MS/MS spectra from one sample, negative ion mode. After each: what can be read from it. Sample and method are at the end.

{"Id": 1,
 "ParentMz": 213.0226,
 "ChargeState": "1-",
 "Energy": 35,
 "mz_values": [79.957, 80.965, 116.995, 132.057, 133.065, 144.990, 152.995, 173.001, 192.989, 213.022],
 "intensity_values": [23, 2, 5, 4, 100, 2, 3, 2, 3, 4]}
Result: Likely formula C9H10O4S ([M-H]-, ion C9H9O4S-). Observed at 526 s.
Annotated peaks: 133.065: C9H9O- loss of SO3; 213.022: precursor
Chance of each structure for C9H10O4S [M-H]-: (4-prop-1-enylphenyl) hydrogen sulfate, CC=Cc1ccc(OS(=O)(=O)O)cc1 (in silico) 0.13; other 0.87

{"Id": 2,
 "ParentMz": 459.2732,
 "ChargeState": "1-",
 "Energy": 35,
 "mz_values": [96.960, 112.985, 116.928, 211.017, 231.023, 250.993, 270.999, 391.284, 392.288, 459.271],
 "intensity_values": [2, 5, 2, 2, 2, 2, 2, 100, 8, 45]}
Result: Composition C25H40NaO6-; not identified further. This ion alone may not settle the call. Observed at 530 s.
Annotated peaks: 112.985: C2H2NaO4-; 391.284: C24H39O4- loss of CHNaO2; 459.271: precursor

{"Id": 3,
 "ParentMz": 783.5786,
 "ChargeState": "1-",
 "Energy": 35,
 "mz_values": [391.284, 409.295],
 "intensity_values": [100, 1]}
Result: Composition C48H79O8-; not identified further. Observed at 530 s.
Annotated peaks: 391.284: C24H39O4-

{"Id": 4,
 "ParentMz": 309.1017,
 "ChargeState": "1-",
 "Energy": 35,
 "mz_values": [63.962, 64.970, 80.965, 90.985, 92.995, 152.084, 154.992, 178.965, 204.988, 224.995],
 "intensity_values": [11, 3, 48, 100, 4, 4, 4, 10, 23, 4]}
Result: Likely formula C12H22O7S ([M-H]-, ion C12H21O7S-). Likely class: Fatty Acyls. Observed at 541 s.
Annotated peaks: 80.965: HO3S-; 90.985: C2H3O2S-; 178.965: C4H3O6S- loss of C8H18O
Chance of each structure for C12H22O7S [M-H]-: 4-(2-ethylhexoxy)-4-oxo-2-sulfobutanoic acid, CCCCC(CC)COC(=O)CC(C(=O)O)S(=O)(=O)O 0.16; 4-(2-ethylhexoxy)-4-oxo-3-sulfobutanoic acid, CCCCC(CC)COC(=O)C(CC(=O)O)S(=O)(=O)O 0.12; 4-octoxy-4-oxo-3-sulfobutanoic acid, CCCCCCCCOC(=O)C(CC(=O)O)S(=O)(=O)O 0.08; 4-octan-2-yloxy-4-oxo-3-sulfobutanoic acid, CCCCCCC(C)OC(=O)C(CC(=O)O)S(=O)(=O)O 0.05; other 0.59

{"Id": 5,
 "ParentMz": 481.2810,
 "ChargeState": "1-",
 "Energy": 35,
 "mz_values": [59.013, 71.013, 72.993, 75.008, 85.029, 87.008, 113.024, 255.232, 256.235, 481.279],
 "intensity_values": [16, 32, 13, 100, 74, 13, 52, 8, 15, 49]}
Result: Likely formula C26H42O8 ([M-H]-, ion C26H41O8-). Observed at 542 s.
Annotated peaks: 59.013: C2H3O2-; 71.013: C3H3O2-; 72.993: C2HO3-; 75.008: C2H3O3-; 85.029: C4H5O2-; 87.008: C3H3O3-; 113.024: C5H5O3-; 255.232: C16H31O2-; 481.279: precursor

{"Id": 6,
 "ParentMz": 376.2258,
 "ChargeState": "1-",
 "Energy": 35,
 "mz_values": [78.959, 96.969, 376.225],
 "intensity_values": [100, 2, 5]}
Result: Likely formula C18H36NO5P ([M-H]-, ion C18H35NO5P-). Likely class: Organic phosphoric acids and derivatives. Observed at 545 s.
Annotated peaks: 78.959: O3P-; 376.225: precursor

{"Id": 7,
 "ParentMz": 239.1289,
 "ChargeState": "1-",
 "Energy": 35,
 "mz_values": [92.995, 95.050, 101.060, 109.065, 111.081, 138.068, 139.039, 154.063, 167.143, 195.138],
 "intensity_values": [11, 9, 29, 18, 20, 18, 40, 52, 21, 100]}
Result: Likely formula C13H20O4 ([M-H]-, ion C13H19O4-). Observed at 549 s.
Annotated peaks: 95.050: C6H7O- loss of C7H12O3; 101.060: C5H9O2- loss of C8H10O2; 109.065: C7H9O- loss of C6H10O3; 111.081: C7H11O- loss of C6H8O3; 138.068: C8H10O2-•; 139.039: C7H7O3- loss of C6H12O; 154.063: C8H10O3-•; 167.143: C11H19O- loss of C2O3; 195.138: C12H19O2- loss of CO2

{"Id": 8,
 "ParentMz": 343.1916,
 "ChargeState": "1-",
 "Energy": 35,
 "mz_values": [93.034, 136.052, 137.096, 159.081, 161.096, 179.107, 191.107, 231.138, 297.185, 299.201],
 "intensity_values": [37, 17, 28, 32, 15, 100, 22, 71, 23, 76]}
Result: Composition C21H27O4-; not identified further. Observed at 552 s.
Annotated peaks: 93.034: C6H5O-; 136.052: C8H8O2-•; 137.096: C9H13O-; 159.081: C11H11O- loss of C10H16O3; 161.096: C11H13O- loss of C10H14O3; 179.107: C11H15O2- loss of C10H12O2; 191.107: C12H15O2- loss of C9H12O2; 231.138: C15H19O2- loss of C6H8O2; 297.185: C20H25O2- loss of CH2O2; 299.201: C20H27O2- loss of CO2

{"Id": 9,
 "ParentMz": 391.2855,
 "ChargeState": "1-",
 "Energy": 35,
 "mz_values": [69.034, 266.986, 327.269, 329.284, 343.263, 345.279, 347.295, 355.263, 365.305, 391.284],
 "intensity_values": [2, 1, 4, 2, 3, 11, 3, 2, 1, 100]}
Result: Deoxycholic acid, C24H40O4, [M-H]-, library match (level 2). SMILES CC(CCC(=O)O)C1CCC2C3CCC4CC(O)CCC4(C)C3CC(O)C12C Ambiguous: ChenoDeoxyCholic acid (CC(CCC(=O)O)C1CCC2C3C(O)CC4CC(O)CCC4(C)C3CCC12C) fits too. Belongs to Steroids and steroid derivatives. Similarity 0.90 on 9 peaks. Observed at 568 s.
Annotated peaks: 69.034: C4H5O-; 329.284: C23H37O- loss of CH2O3; 345.279: C23H37O2- loss of CH2O2; 347.295: C23H39O2- loss of CO2; 391.284: precursor

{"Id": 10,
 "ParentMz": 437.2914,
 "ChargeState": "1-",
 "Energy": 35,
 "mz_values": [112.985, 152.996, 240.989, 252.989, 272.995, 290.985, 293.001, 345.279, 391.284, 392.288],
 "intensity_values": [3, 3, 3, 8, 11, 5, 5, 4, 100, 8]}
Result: Composition C25H41O6-; not identified further. Likely class: Steroids and steroid derivatives. This ion alone may not settle the call. Observed at 569 s.
Annotated peaks: 345.279: C23H37O2- loss of C2H4O4; 391.284: C24H39O4- loss of CH2O2

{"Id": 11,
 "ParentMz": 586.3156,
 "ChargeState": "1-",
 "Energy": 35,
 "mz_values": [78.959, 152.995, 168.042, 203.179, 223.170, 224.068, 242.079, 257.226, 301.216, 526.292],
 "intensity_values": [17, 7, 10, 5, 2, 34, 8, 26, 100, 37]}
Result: Lipid: LPC 20:5 (C28H48NO7P, [M+HCOO]-). The chain is known only by its carbons and double bonds. Observed at 582 s.
Annotated peaks: 78.959: O3P-; 152.995: C3H6O5P-; 168.042: C4H11NO4P-; 203.179: C15H23-; 224.068: C7H15NO5P-; 242.079: C7H17NO6P-; 257.226: C19H29-; 301.216: C20H29O2-; 526.292: C27H45NO7P- loss of C2H4O2

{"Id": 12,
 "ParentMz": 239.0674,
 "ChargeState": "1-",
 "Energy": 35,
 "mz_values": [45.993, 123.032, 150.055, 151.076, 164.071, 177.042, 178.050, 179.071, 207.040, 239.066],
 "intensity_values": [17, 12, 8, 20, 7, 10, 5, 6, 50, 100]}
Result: Composition C10H11N2O5-; not identified further. Likely class: Phenols. Observed at 585 s.
Annotated peaks: 123.032: C6H5NO2-•; 150.055: C8H8NO2- loss of C2H3NO3; 151.076: C9H11O2- loss of CN2O3; 164.071: C9H10NO2- loss of CHNO3; 177.042: C9H7NO3-•; 178.050: C9H8NO3- loss of CH3NO2; 207.040: C9H7N2O4- loss of CH4O; 239.066: precursor

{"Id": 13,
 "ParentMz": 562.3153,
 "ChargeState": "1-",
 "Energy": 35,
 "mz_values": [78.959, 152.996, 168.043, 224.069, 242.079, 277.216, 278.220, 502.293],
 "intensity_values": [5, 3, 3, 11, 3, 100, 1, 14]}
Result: Lipid: LPC 18:3 (C26H48NO7P, [M+HCOO]-). Observed at 586 s.
Annotated peaks: 78.959: O3P-; 224.069: C7H15NO5P-; 277.216: C18H29O2-

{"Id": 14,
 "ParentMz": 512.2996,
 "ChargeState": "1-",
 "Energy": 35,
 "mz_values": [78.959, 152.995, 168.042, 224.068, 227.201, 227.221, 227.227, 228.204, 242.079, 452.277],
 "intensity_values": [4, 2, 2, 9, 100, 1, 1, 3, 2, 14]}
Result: lysophosphatidylcholine; LPC 14:0; C22H46NO7P; [M+HCOO]-. Observed at 586 s.
Annotated peaks: 224.068: C7H15NO5P-; 227.201: C14H27O2-

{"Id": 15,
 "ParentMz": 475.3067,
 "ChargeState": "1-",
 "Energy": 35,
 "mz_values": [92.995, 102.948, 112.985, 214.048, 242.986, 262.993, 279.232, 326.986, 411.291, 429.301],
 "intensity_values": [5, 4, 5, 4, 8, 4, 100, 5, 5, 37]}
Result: Composition C28H43O6-; not identified further. Observed at 587 s.
Annotated peaks: 279.232: C18H31O2- loss of C10H12O4

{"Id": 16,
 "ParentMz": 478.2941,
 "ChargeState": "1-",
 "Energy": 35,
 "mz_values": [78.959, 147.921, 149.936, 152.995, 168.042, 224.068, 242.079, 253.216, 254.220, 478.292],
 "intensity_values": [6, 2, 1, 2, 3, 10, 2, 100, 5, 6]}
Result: Likely formula C23H46NO7P ([M-H]-, ion C23H45NO7P-). Likely class: Glycerophospholipids. Observed at 599 s.
Annotated peaks: 78.959: O3P-; 224.068: C7H15NO5P-; 253.216: C16H29O2-; 478.292: precursor
Chance of each structure for C23H46NO7P [M-H]-: CCCCCCC=CCCCCCCCC(=O)OCC(O)COP(=O)(O)OCCN(C)C (in silico) 0.15; other 0.85

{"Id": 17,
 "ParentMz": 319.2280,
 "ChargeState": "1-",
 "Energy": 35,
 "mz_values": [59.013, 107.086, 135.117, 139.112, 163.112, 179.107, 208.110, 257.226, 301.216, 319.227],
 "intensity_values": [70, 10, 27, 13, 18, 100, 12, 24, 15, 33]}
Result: Level 3: C20H32O3 | [M-H]- | FA 20:4;O or isomer. The places of the oxygens and of any double bond are not determined. Observed at 601 s.
Annotated peaks: 59.013: C2H3O2-; 107.086: C8H11-; 135.117: C10H15- loss of C10H16O3; 139.112: C9H15O- loss of C11H16O2; 163.112: C11H15O- loss of C9H16O2; 179.107: C11H15O2- loss of C9H16O; 208.110: C12H16O3-•; 257.226: C19H29- loss of CH2O3; 301.216: C20H29O2- loss of H2O; 319.227: precursor

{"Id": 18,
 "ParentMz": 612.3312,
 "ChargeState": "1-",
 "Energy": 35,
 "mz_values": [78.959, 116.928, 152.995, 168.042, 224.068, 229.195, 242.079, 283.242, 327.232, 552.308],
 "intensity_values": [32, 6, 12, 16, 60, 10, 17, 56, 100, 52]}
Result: Lipid: LPC 22:6 (C30H50NO7P, [M+HCOO]-). The chain is known only by its carbons and double bonds. Observed at 601 s.
Annotated peaks: 78.959: O3P-; 152.995: C3H6O5P-; 168.042: C4H11NO4P-; 224.068: C7H15NO5P-; 229.195: C17H25-; 242.079: C7H17NO6P-; 283.242: C21H31-; 327.232: C22H31O2-; 552.308: C29H47NO7P- loss of C2H4O2

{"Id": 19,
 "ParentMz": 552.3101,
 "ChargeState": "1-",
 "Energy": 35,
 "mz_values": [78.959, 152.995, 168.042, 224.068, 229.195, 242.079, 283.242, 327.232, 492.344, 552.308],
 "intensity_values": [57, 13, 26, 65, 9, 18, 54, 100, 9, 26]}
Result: Composition C29H47NO7P-; not identified further. Likely class: Glycerophospholipids. Observed at 603 s.
Annotated peaks: 78.959: O3P-; 152.995: C3H6O5P-; 168.042: C4H11NO4P-; 224.068: C7H15NO5P-; 229.195: C17H25-; 242.079: C7H17NO6P-; 283.242: C21H31-; 327.232: C22H31O2-; 552.308: precursor

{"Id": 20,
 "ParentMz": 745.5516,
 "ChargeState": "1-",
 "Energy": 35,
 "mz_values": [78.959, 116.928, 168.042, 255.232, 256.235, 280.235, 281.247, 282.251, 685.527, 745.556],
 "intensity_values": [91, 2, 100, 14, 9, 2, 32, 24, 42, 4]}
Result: Fragments are those of a sphingomyelin. Mass fits SM 34:2;O2, C39H77N2O6P, as [M+HCOO]-. Observed at 603 s.
Annotated peaks: 78.959: O3P-; 168.042: C4H11NO4P-; 255.232: C16H31O2-; 281.247: C18H33O2-

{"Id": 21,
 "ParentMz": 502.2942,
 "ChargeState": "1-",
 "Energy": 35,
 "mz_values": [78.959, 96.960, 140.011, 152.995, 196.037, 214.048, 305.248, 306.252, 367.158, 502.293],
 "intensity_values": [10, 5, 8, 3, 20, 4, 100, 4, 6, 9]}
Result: LPE 20:3, C25H46NO7P, [M-H]-; lysophosphatidylethanolamine by its class-specific fragments. The chain is known only by its carbons and double bonds. Observed at 607 s.
Annotated peaks: 78.959: O3P-; 140.011: C2H7NO4P-; 196.037: C5H11NO5P-; 214.048: C5H13NO6P-; 305.248: C20H33O2- loss of C5H12NO5P; 502.293: precursor

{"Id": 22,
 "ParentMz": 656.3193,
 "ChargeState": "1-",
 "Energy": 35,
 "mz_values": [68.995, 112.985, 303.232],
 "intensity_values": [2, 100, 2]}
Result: Composition C30H52NNaO11P-; not identified further. This ion alone may not settle the call. Observed at 608 s.
Annotated peaks: 112.985: C2H2NaO4-

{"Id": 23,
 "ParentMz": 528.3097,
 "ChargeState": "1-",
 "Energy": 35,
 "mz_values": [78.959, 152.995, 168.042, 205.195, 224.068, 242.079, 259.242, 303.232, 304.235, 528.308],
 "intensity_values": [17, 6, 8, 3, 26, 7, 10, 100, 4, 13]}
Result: Composition C27H47NO7P-; not identified further. Likely class: Glycerophospholipids. Observed at 611 s.
Annotated peaks: 78.959: O3P-; 152.995: C3H6O5P-; 168.042: C4H11NO4P-; 224.068: C7H15NO5P-; 242.079: C7H17NO6P-; 259.242: C19H31-; 303.232: C20H31O2-; 528.308: precursor

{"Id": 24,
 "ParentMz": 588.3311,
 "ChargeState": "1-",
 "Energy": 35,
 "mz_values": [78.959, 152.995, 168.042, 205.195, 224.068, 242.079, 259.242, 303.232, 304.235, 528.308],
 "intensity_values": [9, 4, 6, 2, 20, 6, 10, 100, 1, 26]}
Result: [M+HCOO]- of LPC 20:4, C28H50NO7P (rule-based lipid annotation). Observed at 611 s.
Annotated peaks: 78.959: O3P-; 152.995: C3H6O5P-; 168.042: C4H11NO4P-; 224.068: C7H15NO5P-; 242.079: C7H17NO6P-; 259.242: C19H31-; 303.232: C20H31O2-; 528.308: C27H47NO7P- loss of C2H4O2

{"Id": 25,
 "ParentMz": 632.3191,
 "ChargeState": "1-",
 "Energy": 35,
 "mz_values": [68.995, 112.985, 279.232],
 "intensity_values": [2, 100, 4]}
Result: Composition C28H52NNaO11P-; not identified further. This ion alone may not settle the call. Observed at 617 s.
Annotated peaks: 112.985: C2H2NaO4-

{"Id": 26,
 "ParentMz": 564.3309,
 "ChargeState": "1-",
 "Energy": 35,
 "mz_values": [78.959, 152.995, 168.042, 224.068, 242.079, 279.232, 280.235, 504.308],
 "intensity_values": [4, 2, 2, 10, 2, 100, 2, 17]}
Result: [M+HCOO]- of LPC 18:2, C26H50NO7P (rule-based lipid annotation). Observed at 619 s.
Annotated peaks: 78.959: O3P-; 224.068: C7H15NO5P-; 279.232: C18H31O2-; 504.308: C25H47NO7P- loss of C2H4O2

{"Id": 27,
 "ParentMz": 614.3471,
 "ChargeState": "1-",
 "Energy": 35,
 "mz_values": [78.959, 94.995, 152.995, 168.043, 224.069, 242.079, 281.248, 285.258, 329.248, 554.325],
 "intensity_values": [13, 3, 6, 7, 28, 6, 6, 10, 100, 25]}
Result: Lipid: LPC 22:5 (C30H52NO7P, [M+HCOO]-). Observed at 621 s.
Annotated peaks: 78.959: O3P-; 152.995: C3H6O5P-; 168.043: C4H11NO4P-; 224.069: C7H15NO5P-; 242.079: C7H17NO6P-; 281.248: C18H33O2-; 285.258: C21H33-; 329.248: C22H33O2-

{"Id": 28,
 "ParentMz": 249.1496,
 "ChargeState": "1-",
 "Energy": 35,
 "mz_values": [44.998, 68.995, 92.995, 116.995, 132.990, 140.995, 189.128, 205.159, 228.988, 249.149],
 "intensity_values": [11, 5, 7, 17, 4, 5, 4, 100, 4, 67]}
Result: Likely formula C15H22O3 ([M-H]-, ion C15H21O3-). Observed at 623 s.
Annotated peaks: 44.998: CHO2-; 189.128: C13H17O- loss of C2H4O2; 205.159: C14H21O- loss of CO2; 249.149: precursor

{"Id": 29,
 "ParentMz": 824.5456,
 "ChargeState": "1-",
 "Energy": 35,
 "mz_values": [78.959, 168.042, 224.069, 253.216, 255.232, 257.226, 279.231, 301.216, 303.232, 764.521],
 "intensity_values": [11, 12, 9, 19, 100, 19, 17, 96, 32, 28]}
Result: Lipid: PC 16:0_20:5 (C44H78NO8P, [M+HCOO]-). Double-bond positions are not determined. Observed at 629 s.
Annotated peaks: 78.959: O3P-; 168.042: C4H11NO4P-; 224.069: C7H15NO5P-; 253.216: C16H29O2-; 255.232: C16H31O2-; 257.226: C19H29-; 279.231: C18H31O2-; 301.216: C20H29O2-; 303.232: C20H31O2-; 764.521: C43H75NO8P- loss of C2H4O2

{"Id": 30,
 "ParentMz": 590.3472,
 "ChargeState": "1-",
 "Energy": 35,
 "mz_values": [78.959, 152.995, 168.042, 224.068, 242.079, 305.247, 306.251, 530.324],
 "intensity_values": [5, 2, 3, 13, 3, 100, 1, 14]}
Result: Lipid: LPC 20:3 (C28H52NO7P, [M+HCOO]-). The chain is known only by its carbons and double bonds. Observed at 647 s.
Annotated peaks: 78.959: O3P-; 224.068: C7H15NO5P-; 305.247: C20H33O2-; 530.324: C27H49NO7P- loss of C2H4O2

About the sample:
Organism or sample type: Homo sapiens
Acquired on: Thermo Orbitrap Fusion Lumos Tribrid
Sample: time: day 28 after CAR T infusion; clinical group: leukemia, long-term responder to CD19 CAR T therapy; treatment: CD19 CAR T cell therapy; material: bone marrow serum; method: reversed-phase negative; sample source: Bone marrow serum
Project: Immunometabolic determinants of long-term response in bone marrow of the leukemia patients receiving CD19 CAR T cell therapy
